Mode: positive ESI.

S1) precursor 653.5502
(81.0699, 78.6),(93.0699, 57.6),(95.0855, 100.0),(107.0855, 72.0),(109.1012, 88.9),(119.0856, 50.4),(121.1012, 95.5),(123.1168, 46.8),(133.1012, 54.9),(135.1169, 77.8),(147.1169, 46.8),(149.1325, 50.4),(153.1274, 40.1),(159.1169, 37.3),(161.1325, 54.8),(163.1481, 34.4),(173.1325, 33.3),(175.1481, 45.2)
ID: The ion is best explained as C43H73O4+. It comes off at 6.7 min.
Fragment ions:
81.0699: C6H9+
93.0699: C7H9+
95.0855: C7H11+
107.0855: C8H11+
109.1012: C8H13+
119.0856: C9H11+
149.1325: C11H17+
153.1274: C10H17O+
159.1169: C12H15+
161.1325: C12H17+
163.1481: C12H19+
173.1325: C13H17+
175.1481: C13H19+

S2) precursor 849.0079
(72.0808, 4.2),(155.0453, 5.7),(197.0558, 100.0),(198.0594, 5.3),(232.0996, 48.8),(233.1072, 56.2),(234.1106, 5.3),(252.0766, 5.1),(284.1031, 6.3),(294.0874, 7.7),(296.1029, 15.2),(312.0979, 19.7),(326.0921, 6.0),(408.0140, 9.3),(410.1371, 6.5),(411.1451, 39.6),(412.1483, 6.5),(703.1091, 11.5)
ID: No confident match or formula. It comes off at 6.4 min.

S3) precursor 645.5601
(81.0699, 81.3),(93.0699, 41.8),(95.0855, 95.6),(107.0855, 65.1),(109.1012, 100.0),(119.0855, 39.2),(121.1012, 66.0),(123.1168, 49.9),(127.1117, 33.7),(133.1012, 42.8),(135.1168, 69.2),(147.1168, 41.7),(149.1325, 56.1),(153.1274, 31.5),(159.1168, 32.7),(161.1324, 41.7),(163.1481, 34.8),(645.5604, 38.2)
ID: Level 4: C45H73O2+. It comes off at 6.3 min.
Fragment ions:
81.0699: C6H9+
93.0699: C7H9+
95.0855: C7H11+
107.0855: C8H11+
109.1012: C8H13+
119.0855: C9H11+
127.1117: C8H15O+
149.1325: C11H17+
153.1274: C10H17O+
159.1168: C12H15+
161.1324: C12H17+
163.1481: C12H19+
645.5604: precursor

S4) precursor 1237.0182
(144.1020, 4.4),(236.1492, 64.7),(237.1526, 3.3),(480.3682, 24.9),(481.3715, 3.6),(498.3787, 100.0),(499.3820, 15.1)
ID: No annotation. It comes off at 6.5 min.

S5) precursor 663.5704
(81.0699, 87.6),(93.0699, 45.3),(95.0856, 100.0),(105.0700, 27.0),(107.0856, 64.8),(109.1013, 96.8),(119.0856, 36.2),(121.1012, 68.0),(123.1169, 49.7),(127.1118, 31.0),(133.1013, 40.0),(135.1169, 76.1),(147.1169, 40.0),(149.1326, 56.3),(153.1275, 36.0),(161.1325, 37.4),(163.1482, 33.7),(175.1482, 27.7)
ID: Best ion formula, uncertain: C45H75O3+. Estimated probability 0.59. It comes off at 6.4 min.
Fragment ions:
81.0699: C6H9+
93.0699: C7H9+
95.0856: C7H11+
105.0700: C8H9+
107.0856: C8H11+
109.1013: C8H13+
119.0856: C9H11+
127.1118: C8H15O+
149.1326: C11H17+
153.1275: C10H17O+
161.1325: C12H17+
163.1482: C12H19+
175.1482: C13H19+

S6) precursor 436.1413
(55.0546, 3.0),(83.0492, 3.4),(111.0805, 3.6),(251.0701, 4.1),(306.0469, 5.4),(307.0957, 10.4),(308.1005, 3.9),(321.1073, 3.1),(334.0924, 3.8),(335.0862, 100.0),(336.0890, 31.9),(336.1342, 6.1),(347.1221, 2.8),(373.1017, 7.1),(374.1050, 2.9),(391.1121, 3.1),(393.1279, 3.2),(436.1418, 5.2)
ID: No annotation. It comes off at 6.6 min.

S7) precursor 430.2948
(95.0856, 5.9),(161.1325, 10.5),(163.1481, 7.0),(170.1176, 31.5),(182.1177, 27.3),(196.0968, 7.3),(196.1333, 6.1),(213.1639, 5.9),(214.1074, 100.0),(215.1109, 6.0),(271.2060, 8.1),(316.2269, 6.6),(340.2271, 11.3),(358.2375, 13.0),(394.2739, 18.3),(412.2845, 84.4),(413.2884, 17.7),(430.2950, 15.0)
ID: C26H39NO4, [M+H]+, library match (level 2). SMILES CCC(C)c1c(O)c(C(=O)C2C3C(C)CC(C)CC3C=CC2C2(C)OC2C)c(O)n1C No standard was run, so an isomer is possible. It comes off at 6.8 min.
Fragment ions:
95.0856: C7H11+
161.1325: C12H17+
163.1481: C12H19+
170.1176: C9H16NO2+ (*c1c(O)c(C(C)CC)n(C)c1O)
182.1177: C10H16NO2+
196.0968: C10H14NO3+ (*C(=O)c1c(O)c(C(C)CC)n(C)c1O)
196.1333: C11H18NO2+
213.1639: C16H21+
214.1074: C10H16NO4+
316.2269: C20H30NO2+
340.2271: C22H30NO2+
358.2375: C22H32NO3+ (*C1C=CC2CC(C)CC(C)C2C1C(=O)c1c(O)c(C(C)CC)n(C)c1O)
394.2739: C26H36NO2+
412.2845: C26H38NO3+
430.2950: precursor

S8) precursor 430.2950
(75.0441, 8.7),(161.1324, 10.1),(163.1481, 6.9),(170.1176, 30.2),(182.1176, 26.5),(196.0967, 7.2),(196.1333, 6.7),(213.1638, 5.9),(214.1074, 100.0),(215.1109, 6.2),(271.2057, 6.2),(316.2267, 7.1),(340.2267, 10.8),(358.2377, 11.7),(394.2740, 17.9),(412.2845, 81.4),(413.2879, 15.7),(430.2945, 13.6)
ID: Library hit: CCC(C)c1c(O)c(C(=O)C2C3C(C)CC(C)CC3C=CC2C2(C)OC2C)c(O)n1C; C26H39NO4; [M+H]+. Regioisomers cannot be ruled out by MS2. It comes off at 6.6 min.
Fragment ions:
161.1324: C12H17+
163.1481: C12H19+
170.1176: C9H16NO2+ (*c1c(O)c(C(C)CC)n(C)c1O)
182.1176: C10H16NO2+
196.0967: C10H14NO3+ (*C(=O)c1c(O)c(C(C)CC)n(C)c1O)
196.1333: C11H18NO2+
213.1638: C16H21+
214.1074: C10H16NO4+
316.2267: C20H30NO2+
340.2267: C22H30NO2+
358.2377: C22H32NO3+ (*C1C=CC2CC(C)CC(C)C2C1C(=O)c1c(O)c(C(C)CC)n(C)c1O)
394.2740: C26H36NO2+
412.2845: C26H38NO3+
430.2945: precursor

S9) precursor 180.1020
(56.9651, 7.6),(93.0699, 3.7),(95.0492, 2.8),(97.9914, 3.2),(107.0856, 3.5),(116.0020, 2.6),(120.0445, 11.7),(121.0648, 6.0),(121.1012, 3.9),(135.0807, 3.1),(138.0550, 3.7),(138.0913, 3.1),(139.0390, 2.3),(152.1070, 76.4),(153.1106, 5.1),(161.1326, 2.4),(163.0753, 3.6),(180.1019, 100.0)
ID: Ion C10H14NO2+, likely [M+H]+ of C10H13NO2; structure open. Estimated probability 0.92. It comes off at 6.4 min.
Chance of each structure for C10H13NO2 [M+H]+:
48% fusaric acid, CCCCc1ccc(C(=O)O)nc1
52% not listed
Fragment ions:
93.0699: C7H9+
107.0856: C8H11+
120.0445: C7H6NO+
121.0648: C8H9O+
135.0807: C9H11O+
138.0550: C7H8NO2+
138.0913: C8H12NO+
152.1070: C9H14NO+
163.0753: C10H11O2+
180.1019: precursor

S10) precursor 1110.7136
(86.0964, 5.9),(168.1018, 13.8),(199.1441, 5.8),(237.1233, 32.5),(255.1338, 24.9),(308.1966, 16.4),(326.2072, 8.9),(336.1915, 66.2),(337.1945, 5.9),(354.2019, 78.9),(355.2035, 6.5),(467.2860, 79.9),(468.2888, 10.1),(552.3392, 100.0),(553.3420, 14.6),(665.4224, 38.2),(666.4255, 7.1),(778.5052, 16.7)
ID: Unassigned. It comes off at 6.4 min.

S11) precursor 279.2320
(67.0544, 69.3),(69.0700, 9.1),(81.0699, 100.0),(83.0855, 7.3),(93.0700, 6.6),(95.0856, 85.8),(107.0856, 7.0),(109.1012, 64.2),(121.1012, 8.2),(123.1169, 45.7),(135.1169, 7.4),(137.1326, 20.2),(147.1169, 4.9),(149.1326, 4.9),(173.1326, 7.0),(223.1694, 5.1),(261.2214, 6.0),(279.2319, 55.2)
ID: Composition C18H31O2+; not identified further. Class: Fatty Acyls. May be an in-source fragment. Estimated probability 1.00. It comes off at 6.3 min.
Fragment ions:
67.0544: C5H7+
69.0700: C5H9+
81.0699: C6H9+
83.0855: C6H11+
93.0700: C7H9+
95.0856: C7H11+
107.0856: C8H11+
109.1012: C8H13+
137.1326: C10H17+
149.1326: C11H17+
223.1694: C14H23O2+
261.2214: C18H29O+
279.2319: precursor

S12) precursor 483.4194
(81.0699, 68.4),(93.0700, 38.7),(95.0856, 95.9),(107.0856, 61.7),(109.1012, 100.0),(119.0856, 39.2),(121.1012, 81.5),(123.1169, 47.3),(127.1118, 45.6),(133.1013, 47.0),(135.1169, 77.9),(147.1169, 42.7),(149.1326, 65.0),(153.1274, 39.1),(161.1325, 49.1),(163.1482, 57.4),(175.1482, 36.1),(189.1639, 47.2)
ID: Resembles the [M+H-2H2O]+ spectrum of Protopanaxadiol (CC(C)=CCCC(C)(O)C1CCC2(C)C1C(O)CC1C3(C)CCC(O)C(C)(C)C3CCC12C, m/z 425.3778); the precursor differs by +C3H6O. Ion formula C33H55O2+. The formula is firmer than the structure. It comes off at 6.7 min.
Fragment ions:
81.0699: C6H9+
93.0700: C7H9+
95.0856: C7H11+
107.0856: C8H11+
109.1012: C8H13+
119.0856: C9H11+
127.1118: C8H15O+
149.1326: C11H17+
153.1274: C10H17O+
161.1325: C12H17+
163.1482: C12H19+
175.1482: C13H19+
189.1639: C14H21+

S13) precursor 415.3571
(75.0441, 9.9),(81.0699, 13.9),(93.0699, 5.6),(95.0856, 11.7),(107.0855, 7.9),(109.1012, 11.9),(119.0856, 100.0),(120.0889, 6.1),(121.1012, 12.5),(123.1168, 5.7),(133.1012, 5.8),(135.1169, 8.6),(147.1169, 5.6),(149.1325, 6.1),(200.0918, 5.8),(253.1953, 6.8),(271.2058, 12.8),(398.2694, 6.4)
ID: Ion C28H47O2+, likely [M+H]+ of C28H46O2; structure open. Estimated probability 0.85. It comes off at 6.2 min.
Chance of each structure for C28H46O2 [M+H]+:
14% Cholesterol Formate, CC(C)CCCC(C)C1CCC2C3CC=C4CC(OC=O)CCC4(C)C3CCC12C
4% C=C(C)C1CCC2(O)CCC3C(CCC4C3(C)CCC3C(C)(C)C(O)CCC34C)C12
4% COC1CCC2(C)C(=CCC3C2CCC2(C)C(C(C)CCC(=O)C(C)C)CCC32)C1
3% 24-methylenecholest-4-ene-3beta,6beta-diol, C=C(CCC(C)C1CCC2C3CC(O)C4=CC(O)CCC4(C)C3CCC12C)C(C)C
75% not listed
Fragment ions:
75.0441: C3H7O2+
81.0699: C6H9+
93.0699: C7H9+
95.0856: C7H11+
107.0855: C8H11+
109.1012: C8H13+
119.0856: C9H11+
149.1325: C11H17+
271.2058: C19H27O+

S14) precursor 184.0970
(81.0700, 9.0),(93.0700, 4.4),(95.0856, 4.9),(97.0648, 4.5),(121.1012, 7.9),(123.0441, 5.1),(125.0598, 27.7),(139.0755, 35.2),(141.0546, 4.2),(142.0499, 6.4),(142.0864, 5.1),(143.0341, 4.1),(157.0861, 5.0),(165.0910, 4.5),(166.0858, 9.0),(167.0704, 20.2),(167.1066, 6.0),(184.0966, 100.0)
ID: Composition C9H14NO3+; not identified further. Estimated probability 1.00. It comes off at 6.5 min.
Fragment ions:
81.0700: C6H9+
93.0700: C7H9+
95.0856: C7H11+
97.0648: C6H9O+
123.0441: C7H7O2+
125.0598: C7H9O2+
139.0755: C8H11O2+
141.0546: C7H9O3+
142.0499: C6H8NO3+
142.0864: C7H12NO2+
157.0861: C8H13O3+
166.0858: C9H12NO2+
167.0704: C9H11O3+
184.0966: precursor

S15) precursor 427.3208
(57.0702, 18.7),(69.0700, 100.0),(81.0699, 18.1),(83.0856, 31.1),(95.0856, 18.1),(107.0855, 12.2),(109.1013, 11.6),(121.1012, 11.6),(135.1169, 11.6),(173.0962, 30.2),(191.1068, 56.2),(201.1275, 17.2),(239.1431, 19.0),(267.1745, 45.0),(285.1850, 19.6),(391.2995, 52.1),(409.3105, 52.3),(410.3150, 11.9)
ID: Ion C28H43O3+, likely [M+H]+ of C28H42O3; structure open. Class: Steroids and steroid derivatives. Estimated probability 0.79. It comes off at 6.7 min.
Chance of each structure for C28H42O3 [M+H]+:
7% 5,8-Epidioxyergosta-6,9(11),22-trien-3-ol, CC(C)C(C)C=CC(C)C1CCC2C34C=CC5(CC(O)CCC5(C)C3=CCC12C)OO4
6% CC(C)C(C)C=CC(C)C1CCC2C3C(=O)C4OC45CC(O)CCC5(C)C3=CCC12C
87% not listed
Fragment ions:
57.0702: C4H9+
69.0700: C5H9+
81.0699: C6H9+
83.0856: C6H11+
95.0856: C7H11+
107.0855: C8H11+
109.1013: C8H13+
173.0962: C12H13O+
191.1068: C12H15O2+
201.1275: C14H17O+
239.1431: C17H19O+
267.1745: C19H23O+
285.1850: C19H25O2+
391.2995: C28H39O+
409.3105: C28H41O2+

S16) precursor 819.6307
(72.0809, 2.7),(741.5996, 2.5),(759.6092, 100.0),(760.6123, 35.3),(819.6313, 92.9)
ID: Unassigned. It comes off at 6.7 min.

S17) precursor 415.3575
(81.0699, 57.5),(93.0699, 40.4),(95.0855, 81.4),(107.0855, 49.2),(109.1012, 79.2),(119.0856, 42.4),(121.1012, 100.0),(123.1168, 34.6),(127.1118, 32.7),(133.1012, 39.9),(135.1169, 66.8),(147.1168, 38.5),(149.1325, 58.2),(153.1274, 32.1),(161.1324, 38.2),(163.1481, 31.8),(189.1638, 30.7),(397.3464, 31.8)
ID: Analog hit: 24(S)-hydroxycholesterol | CC(C)C(O)CCC(C)C1CCC2C3CC=C4CC(O)CCC4(C)C3CCC12C | [M+H-H2O]+ | delta +30.0106 | +CH2O. Ion formula C28H47O2+. It comes off at 6.8 min.
Fragment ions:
81.0699: C6H9+
93.0699: C7H9+
95.0855: C7H11+
107.0855: C8H11+
109.1012: C8H13+
119.0856: C9H11+
127.1118: C8H15O+
149.1325: C11H17+
153.1274: C10H17O+
161.1324: C12H17+
163.1481: C12H19+
189.1638: C14H21+
397.3464: C28H45O+

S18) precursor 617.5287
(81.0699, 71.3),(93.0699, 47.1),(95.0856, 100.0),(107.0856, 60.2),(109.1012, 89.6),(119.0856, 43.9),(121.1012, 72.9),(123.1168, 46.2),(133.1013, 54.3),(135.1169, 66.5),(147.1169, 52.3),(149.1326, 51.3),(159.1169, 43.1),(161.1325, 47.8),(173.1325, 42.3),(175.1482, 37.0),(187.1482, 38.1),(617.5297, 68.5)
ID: The ion is best explained as C43H69O2+. It comes off at 6.4 min.
Fragment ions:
81.0699: C6H9+
93.0699: C7H9+
95.0856: C7H11+
107.0856: C8H11+
109.1012: C8H13+
119.0856: C9H11+
149.1326: C11H17+
159.1169: C12H15+
161.1325: C12H17+
173.1325: C13H17+
175.1482: C13H19+
187.1482: C14H19+
617.5297: precursor

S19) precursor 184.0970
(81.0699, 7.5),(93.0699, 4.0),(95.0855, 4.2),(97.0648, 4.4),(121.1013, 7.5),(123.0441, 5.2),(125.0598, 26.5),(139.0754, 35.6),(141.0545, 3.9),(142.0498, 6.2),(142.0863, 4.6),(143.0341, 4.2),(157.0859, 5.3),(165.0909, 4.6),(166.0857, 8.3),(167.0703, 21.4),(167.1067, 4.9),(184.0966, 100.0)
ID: Composition C9H14NO3+; not identified further. Estimated probability 1.00. It comes off at 6.3 min.
Fragment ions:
81.0699: C6H9+
93.0699: C7H9+
95.0855: C7H11+
97.0648: C6H9O+
123.0441: C7H7O2+
125.0598: C7H9O2+
139.0754: C8H11O2+
141.0545: C7H9O3+
142.0498: C6H8NO3+
142.0863: C7H12NO2+
157.0859: C8H13O3+
166.0857: C9H12NO2+
167.0703: C9H11O3+
184.0966: precursor

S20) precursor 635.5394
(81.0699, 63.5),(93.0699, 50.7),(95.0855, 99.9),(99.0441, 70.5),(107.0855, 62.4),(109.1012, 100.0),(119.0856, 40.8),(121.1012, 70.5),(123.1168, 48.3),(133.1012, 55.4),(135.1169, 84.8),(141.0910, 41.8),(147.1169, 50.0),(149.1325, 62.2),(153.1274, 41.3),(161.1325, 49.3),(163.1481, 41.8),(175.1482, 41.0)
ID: Best formula C43H70O3 as [M+H]+; not identified further. It comes off at 6.4 min.
Fragment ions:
81.0699: C6H9+
93.0699: C7H9+
95.0855: C7H11+
99.0441: C5H7O2+
107.0855: C8H11+
109.1012: C8H13+
119.0856: C9H11+
141.0910: C8H13O2+
149.1325: C11H17+
153.1274: C10H17O+
161.1325: C12H17+
163.1481: C12H19+
175.1482: C13H19+

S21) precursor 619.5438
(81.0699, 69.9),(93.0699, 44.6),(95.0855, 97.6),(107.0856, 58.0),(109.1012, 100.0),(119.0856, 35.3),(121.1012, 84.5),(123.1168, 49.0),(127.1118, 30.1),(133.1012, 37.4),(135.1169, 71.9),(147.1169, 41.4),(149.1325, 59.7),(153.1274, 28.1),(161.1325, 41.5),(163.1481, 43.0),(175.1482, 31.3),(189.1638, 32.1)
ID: Formula only (level 4): ion C43H71O2+; adduct uncertain. It comes off at 6.8 min.
Fragment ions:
81.0699: C6H9+
93.0699: C7H9+
95.0855: C7H11+
107.0856: C8H11+
109.1012: C8H13+
119.0856: C9H11+
127.1118: C8H15O+
149.1325: C11H17+
153.1274: C10H17O+
161.1325: C12H17+
163.1481: C12H19+
175.1482: C13H19+
189.1638: C14H21+

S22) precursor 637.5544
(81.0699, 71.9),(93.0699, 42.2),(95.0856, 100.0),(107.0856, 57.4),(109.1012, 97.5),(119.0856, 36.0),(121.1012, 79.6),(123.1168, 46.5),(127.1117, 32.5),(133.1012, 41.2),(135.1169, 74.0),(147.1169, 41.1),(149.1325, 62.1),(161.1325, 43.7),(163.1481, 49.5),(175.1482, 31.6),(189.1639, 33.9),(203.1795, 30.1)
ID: Best formula C43H72O3 as [M+H]+; not identified further. It comes off at 6.7 min.
Fragment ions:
81.0699: C6H9+
93.0699: C7H9+
95.0856: C7H11+
107.0856: C8H11+
109.1012: C8H13+
119.0856: C9H11+
127.1117: C8H15O+
149.1325: C11H17+
161.1325: C12H17+
163.1481: C12H19+
175.1482: C13H19+
189.1639: C14H21+
203.1795: C15H23+

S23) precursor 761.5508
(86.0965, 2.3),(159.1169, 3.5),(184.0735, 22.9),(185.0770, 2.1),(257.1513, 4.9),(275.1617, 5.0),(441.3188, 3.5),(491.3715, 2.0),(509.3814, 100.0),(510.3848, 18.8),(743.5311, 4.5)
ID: No annotation. It comes off at 6.5 min.

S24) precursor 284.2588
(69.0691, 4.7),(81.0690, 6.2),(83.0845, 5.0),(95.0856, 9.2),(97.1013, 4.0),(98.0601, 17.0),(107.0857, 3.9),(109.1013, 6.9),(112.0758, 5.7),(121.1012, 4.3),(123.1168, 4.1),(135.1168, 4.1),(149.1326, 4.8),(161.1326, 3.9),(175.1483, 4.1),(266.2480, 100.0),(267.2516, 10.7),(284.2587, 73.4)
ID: Ion C17H34NO2+, likely [M+H]+ of C17H33NO2; structure open. Estimated probability 0.82. It comes off at 6.5 min.
Fragment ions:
69.0691: C5H9+
81.0690: C6H9+
95.0856: C7H11+
97.1013: C7H13+
98.0601: C5H8NO+
109.1013: C8H13+
112.0758: C6H10NO+
149.1326: C11H17+
266.2480: C17H32NO+
284.2587: precursor

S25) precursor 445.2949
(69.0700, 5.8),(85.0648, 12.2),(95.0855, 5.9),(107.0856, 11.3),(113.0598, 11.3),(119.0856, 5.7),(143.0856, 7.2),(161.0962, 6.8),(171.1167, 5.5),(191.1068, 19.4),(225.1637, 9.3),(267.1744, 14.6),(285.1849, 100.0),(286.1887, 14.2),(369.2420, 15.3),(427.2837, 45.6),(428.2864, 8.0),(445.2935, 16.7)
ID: Composition C27H41O5+; not identified further. Estimated probability 1.00. It comes off at 6.4 min.
Fragment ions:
69.0700: C5H9+
85.0648: C5H9O+
95.0855: C7H11+
107.0856: C8H11+
113.0598: C6H9O2+
119.0856: C9H11+
143.0856: C11H11+
161.0962: C11H13O+
171.1167: C13H15+
191.1068: C12H15O2+
225.1637: C17H21+
267.1744: C19H23O+
285.1849: C19H25O2+
369.2420: C24H33O3+
427.2837: C27H39O4+
445.2935: precursor

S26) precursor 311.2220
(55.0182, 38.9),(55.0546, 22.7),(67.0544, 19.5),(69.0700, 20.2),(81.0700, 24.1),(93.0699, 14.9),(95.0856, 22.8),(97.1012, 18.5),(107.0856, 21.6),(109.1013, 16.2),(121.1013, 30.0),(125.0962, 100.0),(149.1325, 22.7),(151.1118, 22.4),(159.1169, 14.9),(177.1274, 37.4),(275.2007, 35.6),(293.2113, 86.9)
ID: Composition C18H31O4+; not identified further. Estimated probability 1.00. It comes off at 6.4 min.
Fragment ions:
55.0182: C3H3O+
55.0546: C4H7+
67.0544: C5H7+
69.0700: C5H9+
81.0700: C6H9+
93.0699: C7H9+
95.0856: C7H11+
97.1012: C7H13+
107.0856: C8H11+
109.1013: C8H13+
125.0962: C8H13O+
149.1325: C11H17+
151.1118: C10H15O+
159.1169: C12H15+
177.1274: C12H17O+
275.2007: C18H27O2+
293.2113: C18H29O3+

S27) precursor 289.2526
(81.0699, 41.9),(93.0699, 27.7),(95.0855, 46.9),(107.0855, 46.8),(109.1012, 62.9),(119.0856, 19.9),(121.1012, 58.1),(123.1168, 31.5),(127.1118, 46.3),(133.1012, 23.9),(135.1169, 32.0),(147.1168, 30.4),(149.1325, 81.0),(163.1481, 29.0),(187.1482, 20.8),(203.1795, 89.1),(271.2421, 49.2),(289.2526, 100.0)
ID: Composition C20H33O+; not identified further. Estimated probability 1.00. It comes off at 6.8 min.
Fragment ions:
81.0699: C6H9+
93.0699: C7H9+
95.0855: C7H11+
107.0855: C8H11+
109.1012: C8H13+
119.0856: C9H11+
127.1118: C8H15O+
149.1325: C11H17+
163.1481: C12H19+
187.1482: C14H19+
203.1795: C15H23+
271.2421: C20H31+
289.2526: precursor

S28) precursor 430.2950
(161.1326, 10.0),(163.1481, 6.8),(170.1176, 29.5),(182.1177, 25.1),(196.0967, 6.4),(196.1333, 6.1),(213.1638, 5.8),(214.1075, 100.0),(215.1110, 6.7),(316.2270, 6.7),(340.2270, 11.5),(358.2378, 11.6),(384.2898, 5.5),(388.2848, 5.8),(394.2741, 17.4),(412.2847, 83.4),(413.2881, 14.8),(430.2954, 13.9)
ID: C26H39NO4, [M+H]+, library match (level 2). SMILES c1(C(=O)C2C3C(C)CC(C)CC3C=CC2C2(C)OC2C)c(O)c(C(C)CC)n(C)c1O Isomers are not excluded. It comes off at 6.4 min.
Fragment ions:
161.1326: C12H17+
163.1481: C12H19+
170.1176: C9H16NO2+ (*c1c(O)c(C(C)CC)n(C)c1O)
182.1177: C10H16NO2+
196.0967: C10H14NO3+ (*C(=O)c1c(O)c(C(C)CC)n(C)c1O)
196.1333: C11H18NO2+
213.1638: C16H21+
214.1075: C10H16NO4+
316.2270: C20H30NO2+
340.2270: C22H30NO2+
358.2378: C22H32NO3+ (*C1C=CC2CC(C)CC(C)C2C1C(=O)c1c(O)c(C(C)CC)n(C)c1O)
384.2898: C25H38NO2+
388.2848: C24H38NO3+
394.2741: C26H36NO2+
412.2847: C26H38NO3+
430.2954: precursor

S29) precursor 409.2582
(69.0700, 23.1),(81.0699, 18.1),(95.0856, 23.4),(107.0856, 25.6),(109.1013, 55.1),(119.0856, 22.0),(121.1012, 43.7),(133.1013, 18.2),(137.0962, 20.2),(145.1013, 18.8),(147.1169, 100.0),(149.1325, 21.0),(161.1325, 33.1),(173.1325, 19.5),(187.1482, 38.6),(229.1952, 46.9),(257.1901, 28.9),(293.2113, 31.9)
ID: Ion C23H37O6+, likely [M+H]+ of C23H36O6; structure open. Estimated probability 0.97. It comes off at 6.4 min.
Fragment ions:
69.0700: C5H9+
81.0699: C6H9+
95.0856: C7H11+
107.0856: C8H11+
109.1013: C8H13+
119.0856: C9H11+
137.0962: C9H13O+
145.1013: C11H13+
149.1325: C11H17+
161.1325: C12H17+
173.1325: C13H17+
187.1482: C14H19+
229.1952: C17H25+
257.1901: C18H25O+
293.2113: C18H29O3+

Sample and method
Organism or sample type: Alternaria
MS platform: Q Exactive
This injection: time: 3 weeks; material: fungal culture extract; method: C18 reverse phase, positive ESI, Q Exactive; extract: ethyl acetate
Dataset: Chemical and Genetic Fungal Diversity
